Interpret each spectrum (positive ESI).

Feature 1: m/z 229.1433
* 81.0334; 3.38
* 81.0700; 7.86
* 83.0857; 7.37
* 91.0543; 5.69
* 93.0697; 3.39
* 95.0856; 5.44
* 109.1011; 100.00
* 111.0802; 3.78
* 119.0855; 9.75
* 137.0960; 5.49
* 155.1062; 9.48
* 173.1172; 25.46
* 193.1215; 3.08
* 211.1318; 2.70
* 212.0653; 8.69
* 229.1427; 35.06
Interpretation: C12H21O4+; most likely C12H20O4 as [M+H]+. No structure assigned. (p = 0.92). RT = 4.4 min.
Annotated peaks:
  81.0700 C6H9+
  83.0857 C6H11+
  91.0543 C7H7+
  95.0856 C7H11+
  109.1011 C8H13+
  119.0855 C9H11+
  137.0960 C9H13O+
  155.1062 C9H15O2+
  173.1172 C9H17O3+
  229.1427 precursor

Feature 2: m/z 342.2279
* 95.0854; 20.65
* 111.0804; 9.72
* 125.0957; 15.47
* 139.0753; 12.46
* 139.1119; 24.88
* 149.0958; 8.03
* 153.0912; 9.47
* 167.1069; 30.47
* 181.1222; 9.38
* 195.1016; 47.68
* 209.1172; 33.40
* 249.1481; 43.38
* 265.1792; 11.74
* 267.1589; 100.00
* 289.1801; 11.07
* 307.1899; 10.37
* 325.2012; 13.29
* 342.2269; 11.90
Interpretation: Ion formula C18H32NO5+; adduct and structure open. (p = 0.94). RT = 4.4 min.
Annotated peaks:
  95.0854 C7H11+
  111.0804 C7H11O+
  125.0957 C8H13O+
  139.0753 C8H11O2+
  139.1119 C9H15O+
  149.0958 C10H13O+
  153.0912 C9H13O2+
  167.1069 C10H15O2+
  181.1222 C11H17O2+
  195.1016 C11H15O3+
  209.1172 C12H17O3+
  249.1481 C15H21O3+
  265.1792 C16H25O3+
  267.1589 C15H23O4+
  289.1801 C18H25O3+
  307.1899 C18H27O4+
  325.2012 C18H29O5+
  342.2269 precursor

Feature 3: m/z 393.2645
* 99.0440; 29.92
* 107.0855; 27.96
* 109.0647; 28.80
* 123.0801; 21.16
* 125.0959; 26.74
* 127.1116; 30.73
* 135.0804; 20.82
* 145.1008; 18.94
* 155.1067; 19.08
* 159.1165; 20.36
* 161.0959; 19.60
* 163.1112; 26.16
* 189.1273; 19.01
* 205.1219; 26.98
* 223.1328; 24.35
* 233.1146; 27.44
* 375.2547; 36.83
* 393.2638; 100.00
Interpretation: Best ion formula, uncertain: C23H37O5+. (p = 0.77). RT = 4.4 min.
Annotated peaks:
  99.0440 C5H7O2+
  107.0855 C8H11+
  109.0647 C7H9O+
  123.0801 C8H11O+
  125.0959 C8H13O+
  127.1116 C8H15O+
  135.0804 C9H11O+
  145.1008 C11H13+
  155.1067 C9H15O2+
  159.1165 C12H15+
  161.0959 C11H13O+
  163.1112 C11H15O+
  189.1273 C13H17O+
  205.1219 C13H17O2+
  223.1328 C13H19O3+
  375.2547 C23H35O4+
  393.2638 precursor

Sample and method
Study organism: Homo sapiens
Acquired on: Q Exactive
Material: surface swab
Setting: house
Extract: ethanol
Dataset: Homechem LCMS data
Accession: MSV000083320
